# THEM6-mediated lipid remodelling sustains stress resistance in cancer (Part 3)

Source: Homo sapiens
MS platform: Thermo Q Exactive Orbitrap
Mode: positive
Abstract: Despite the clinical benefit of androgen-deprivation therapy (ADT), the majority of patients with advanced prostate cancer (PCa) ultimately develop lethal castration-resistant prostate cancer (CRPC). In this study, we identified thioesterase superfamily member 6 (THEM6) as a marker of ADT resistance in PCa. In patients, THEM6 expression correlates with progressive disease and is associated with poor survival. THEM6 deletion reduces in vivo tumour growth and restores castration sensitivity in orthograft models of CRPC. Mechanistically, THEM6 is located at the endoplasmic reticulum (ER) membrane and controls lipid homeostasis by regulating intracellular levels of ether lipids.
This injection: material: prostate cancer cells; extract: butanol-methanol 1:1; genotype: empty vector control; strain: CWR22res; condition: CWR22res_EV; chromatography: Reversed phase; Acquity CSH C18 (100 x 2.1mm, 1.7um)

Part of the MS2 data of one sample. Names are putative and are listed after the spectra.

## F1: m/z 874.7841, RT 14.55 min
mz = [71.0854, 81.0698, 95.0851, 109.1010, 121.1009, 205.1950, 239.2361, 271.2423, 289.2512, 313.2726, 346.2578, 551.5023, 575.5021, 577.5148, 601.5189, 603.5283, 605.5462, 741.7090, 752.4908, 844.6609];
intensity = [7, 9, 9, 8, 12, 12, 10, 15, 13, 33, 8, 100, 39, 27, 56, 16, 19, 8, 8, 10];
ion = ["C5H11+", "C6H9+", "C7H11+", "C8H13+", "C9H13+", "C15H25+", "C16H31O+", "", "C20H33O+", "C19H37O3+", "C18H36NO5+", "C35H67O4+", "C37H67O4+", "C37H69O4+", "C39H69O4+", "", "C39H73O4+", "C50H93O3+ (loss of C5H11NO3)", "", ""]
## F2: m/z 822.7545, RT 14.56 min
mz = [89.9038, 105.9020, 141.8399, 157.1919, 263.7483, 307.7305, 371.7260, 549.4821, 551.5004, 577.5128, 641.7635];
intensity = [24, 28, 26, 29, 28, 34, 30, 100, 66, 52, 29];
ion = ["", "", "", "", "", "", "", "", "C35H67O4+", "", ""]
## F3: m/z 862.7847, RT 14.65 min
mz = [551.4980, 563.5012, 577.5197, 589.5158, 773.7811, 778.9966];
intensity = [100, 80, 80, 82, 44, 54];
ion = ["", "C36H67O4+", "", "C38H69O4+", "", ""]
## F4: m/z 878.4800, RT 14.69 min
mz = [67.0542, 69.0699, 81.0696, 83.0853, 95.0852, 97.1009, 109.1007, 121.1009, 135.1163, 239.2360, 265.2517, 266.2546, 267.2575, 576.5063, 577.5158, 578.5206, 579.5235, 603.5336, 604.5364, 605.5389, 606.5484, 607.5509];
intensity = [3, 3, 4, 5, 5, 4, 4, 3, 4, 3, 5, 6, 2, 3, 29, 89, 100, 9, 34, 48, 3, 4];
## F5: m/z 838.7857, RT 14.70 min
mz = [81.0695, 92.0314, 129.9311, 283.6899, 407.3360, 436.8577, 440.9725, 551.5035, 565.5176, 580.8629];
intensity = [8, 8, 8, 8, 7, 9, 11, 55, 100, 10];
ion = ["C6H9+", "", "", "", "C22H47O6+", "", "", "C35H67O4+", "C36H69O4+", ""]
## F6: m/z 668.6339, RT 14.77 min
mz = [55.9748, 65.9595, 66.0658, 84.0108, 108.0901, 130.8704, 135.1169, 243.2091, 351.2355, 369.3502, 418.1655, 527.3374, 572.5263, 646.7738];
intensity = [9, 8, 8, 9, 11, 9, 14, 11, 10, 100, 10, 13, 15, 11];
ion = ["", "", "", "", "", "", "C10H15+", "C18H27+", "", "C27H45+", "", "", "", ""]
## F7: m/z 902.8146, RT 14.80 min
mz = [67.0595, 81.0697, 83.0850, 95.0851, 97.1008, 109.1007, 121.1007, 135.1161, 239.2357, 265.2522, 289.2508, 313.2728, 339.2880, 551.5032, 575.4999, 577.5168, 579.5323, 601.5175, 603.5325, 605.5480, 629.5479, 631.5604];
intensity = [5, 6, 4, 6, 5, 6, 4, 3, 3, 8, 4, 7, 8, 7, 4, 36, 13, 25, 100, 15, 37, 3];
ion = ["", "C6H9+", "C6H11+", "C7H11+", "C7H13+", "C8H13+", "", "", "", "C18H33O+", "", "C19H37O3+", "C21H39O3+", "C35H67O4+", "", "C37H69O4+", "C37H71O4+", "C39H69O4+", "C39H71O4+", "C39H73O4+", "C41H73O4+", ""]
## F8: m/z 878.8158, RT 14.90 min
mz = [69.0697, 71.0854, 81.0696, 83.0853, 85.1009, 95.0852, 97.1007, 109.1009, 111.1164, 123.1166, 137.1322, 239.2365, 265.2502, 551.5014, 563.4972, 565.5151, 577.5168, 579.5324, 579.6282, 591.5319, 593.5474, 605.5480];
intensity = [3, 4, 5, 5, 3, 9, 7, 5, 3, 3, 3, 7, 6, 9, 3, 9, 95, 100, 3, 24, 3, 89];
ion = ["", "", "C6H9+", "C6H11+", "", "C7H11+", "C7H13+", "C8H13+", "", "", "", "C16H31O+", "", "C35H67O4+", "", "C36H69O4+", "C37H69O4+", "C37H71O4+", "", "C38H71O4+", "", "C39H73O4+"]
## F9: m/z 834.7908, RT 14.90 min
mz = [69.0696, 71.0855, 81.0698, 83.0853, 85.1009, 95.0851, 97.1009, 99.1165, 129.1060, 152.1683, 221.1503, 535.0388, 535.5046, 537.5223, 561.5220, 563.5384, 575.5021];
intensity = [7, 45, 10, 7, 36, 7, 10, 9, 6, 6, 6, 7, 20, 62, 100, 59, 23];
ion = ["C5H9+", "C5H11+", "C6H9+", "C6H11+", "C6H13+", "C7H11+", "C7H13+", "C7H15+", "", "", "", "", "C35H67O3+", "C35H69O3+", "C37H69O3+", "C37H71O3+", ""]
## F10: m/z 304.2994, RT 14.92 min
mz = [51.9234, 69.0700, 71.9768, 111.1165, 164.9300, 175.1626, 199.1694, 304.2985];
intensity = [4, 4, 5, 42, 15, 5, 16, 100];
ion = ["", "C5H9+", "", "C8H15+ (loss of C13H23N)", "", "", "", "C21H38N+ (precursor)"]
## F11: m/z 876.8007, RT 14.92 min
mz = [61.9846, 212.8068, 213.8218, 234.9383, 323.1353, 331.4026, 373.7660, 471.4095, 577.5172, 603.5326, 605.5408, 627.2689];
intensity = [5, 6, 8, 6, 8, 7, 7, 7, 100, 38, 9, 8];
ion = ["", "", "", "", "", "", "", "", "C37H69O4+", "C39H71O4+", "", ""]
## F12: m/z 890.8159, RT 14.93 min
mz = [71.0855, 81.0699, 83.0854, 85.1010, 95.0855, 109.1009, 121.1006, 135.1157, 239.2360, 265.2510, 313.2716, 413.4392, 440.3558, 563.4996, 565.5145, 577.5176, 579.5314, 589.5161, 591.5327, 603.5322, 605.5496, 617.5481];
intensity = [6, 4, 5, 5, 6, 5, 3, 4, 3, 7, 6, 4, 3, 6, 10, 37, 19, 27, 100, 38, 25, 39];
ion = ["C5H11+", "C6H9+", "C6H11+", "C6H13+", "C7H11+", "C8H13+", "", "", "", "C18H33O+", "C19H37O3+", "", "", "C36H67O4+", "", "C37H69O4+", "C37H71O4+", "C38H69O4+", "C38H71O4+", "C39H71O4+", "C39H73O4+", "C40H73O4+"]
## F13: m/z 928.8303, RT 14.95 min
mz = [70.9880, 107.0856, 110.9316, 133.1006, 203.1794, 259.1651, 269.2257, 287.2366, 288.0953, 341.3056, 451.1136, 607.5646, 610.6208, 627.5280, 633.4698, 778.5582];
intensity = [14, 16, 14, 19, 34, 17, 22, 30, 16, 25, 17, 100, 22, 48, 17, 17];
ion = ["", "C8H11+", "", "C10H13+", "C15H23+", "", "C20H29+", "C20H31O+", "", "C24H39N+•", "", "C39H75O4+", "", "", "", ""]
## F14: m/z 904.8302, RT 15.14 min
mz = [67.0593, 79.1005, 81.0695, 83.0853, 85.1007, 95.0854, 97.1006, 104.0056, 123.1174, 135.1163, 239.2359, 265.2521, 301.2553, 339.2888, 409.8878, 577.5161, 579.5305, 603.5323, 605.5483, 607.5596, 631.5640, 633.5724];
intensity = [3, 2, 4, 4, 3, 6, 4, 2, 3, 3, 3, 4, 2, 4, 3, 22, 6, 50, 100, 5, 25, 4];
ion = ["", "", "", "", "", "C7H11+", "", "", "", "", "", "C18H33O+", "", "C21H39O3+", "", "C37H69O4+", "C37H71O4+", "C39H71O4+", "C39H73O4+", "", "C41H75O4+", ""]
## F15: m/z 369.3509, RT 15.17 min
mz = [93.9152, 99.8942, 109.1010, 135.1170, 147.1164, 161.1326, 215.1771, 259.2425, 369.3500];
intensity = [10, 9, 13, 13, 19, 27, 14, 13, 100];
ion = ["", "", "C8H13+", "C10H15+", "C11H15+", "C12H17+", "", "", "C27H45+ (precursor)"]
## F16: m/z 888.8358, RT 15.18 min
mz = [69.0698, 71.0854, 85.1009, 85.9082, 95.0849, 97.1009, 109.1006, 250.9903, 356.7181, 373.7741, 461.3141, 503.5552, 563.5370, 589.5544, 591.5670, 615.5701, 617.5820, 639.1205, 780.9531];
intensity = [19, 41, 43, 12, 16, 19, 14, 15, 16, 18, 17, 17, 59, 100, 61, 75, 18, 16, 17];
ion = ["C5H9+", "C5H11+", "C6H13+", "", "C7H11+", "C7H13+", "C8H13+", "", "", "", "", "C36H71+", "C37H71O3+", "C39H73O3+", "C39H75O3+", "C41H75O3+", "C41H77O3+", "", ""]
## F17: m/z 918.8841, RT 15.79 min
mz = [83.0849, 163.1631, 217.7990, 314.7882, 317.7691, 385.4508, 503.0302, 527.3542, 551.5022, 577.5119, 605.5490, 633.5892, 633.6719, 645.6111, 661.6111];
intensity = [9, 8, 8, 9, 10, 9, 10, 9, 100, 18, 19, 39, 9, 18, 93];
ion = ["C6H11+", "", "", "", "", "", "", "", "C35H67O4+", "", "C39H73O4+", "", "", "", "C43H81O4+"]
## F18: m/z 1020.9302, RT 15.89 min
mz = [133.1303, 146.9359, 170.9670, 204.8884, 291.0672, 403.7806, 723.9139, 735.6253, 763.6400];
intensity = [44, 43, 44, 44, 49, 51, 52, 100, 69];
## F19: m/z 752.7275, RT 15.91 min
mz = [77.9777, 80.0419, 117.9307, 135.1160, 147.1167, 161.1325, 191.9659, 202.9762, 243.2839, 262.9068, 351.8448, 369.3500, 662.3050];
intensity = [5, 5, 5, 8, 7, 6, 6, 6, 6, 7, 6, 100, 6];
ion = ["", "", "", "C10H15+", "C11H15+", "C12H17+", "", "", "", "", "", "C27H45+", ""]
## F20: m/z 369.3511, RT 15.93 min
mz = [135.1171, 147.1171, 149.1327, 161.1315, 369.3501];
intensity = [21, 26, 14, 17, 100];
ion = ["C10H15+", "C11H15+", "C11H17+", "C12H17+", "C27H45+ (precursor)"]

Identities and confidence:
F1 (874.7841): Level 3: TG 52:3 | C55H100O6 | [M+NH4]+.
F2 (822.7545): [M+NH4]+ of TG 48:1, C51H96O6 (rule-based lipid annotation). Sum composition; the individual chains are not resolved.
F3 (862.7847): Lipid: TG 51:2 (C54H100O6, [M+NH4]+). Only the total of carbons and double bonds is known.
F4 (878.4800): Unknown.
F5 (838.7857): Level 3: TG 49:0 | C52H100O6 | [M+NH4]+.
F6 (668.6339): Lipid: CE 18:1 (C45H78O2, [M+NH4]+).
F7 (902.8146): Level 3: TG 54:3 | C57H104O6 | [M+NH4]+. Sum composition; the individual chains are not resolved.
F8 (878.8158): Level 3: TG 52:1 | C55H104O6 | [M+NH4]+. Sum composition; the individual chains are not resolved.
F9 (834.7908): Ion C53H104NO5+, likely [M+NH4]+ of C53H100O5; structure open.
F10 (304.2994): The ion is C21H38N+.
F11 (876.8007): Level 3: TG 52:2 | C55H102O6 | [M+NH4]+. Sum composition; the individual chains are not resolved.
F12 (890.8159): [M+NH4]+ of TG 53:2, C56H104O6 (rule-based lipid annotation). Only the total of carbons and double bonds is known.
F13 (928.8303): The ion is C59H110NO6+. Class: Glycerolipids. Estimated probability 1.00.
F14 (904.8302): Lipid: TG 54:2 (C57H106O6, [M+NH4]+). Sum composition; the individual chains are not resolved.
F15 (369.3509): The ion is C27H45+. Class: Steroids and steroid derivatives.
F16 (888.8358): Ion C57H110NO5+, likely [M+NH4]+ of C57H106O5; structure open. Class: Glycerolipids.
F17 (918.8841): Tentative composition C59H116NO5+.
F18 (1020.9302): Unassigned.
F19 (752.7275): CE 24:1, C51H90O2, [M+NH4]+; cholesteryl ester by its class-specific fragments.
F20 (369.3511): The ion is C27H45+. May be an in-source fragment. Estimated probability 0.98.
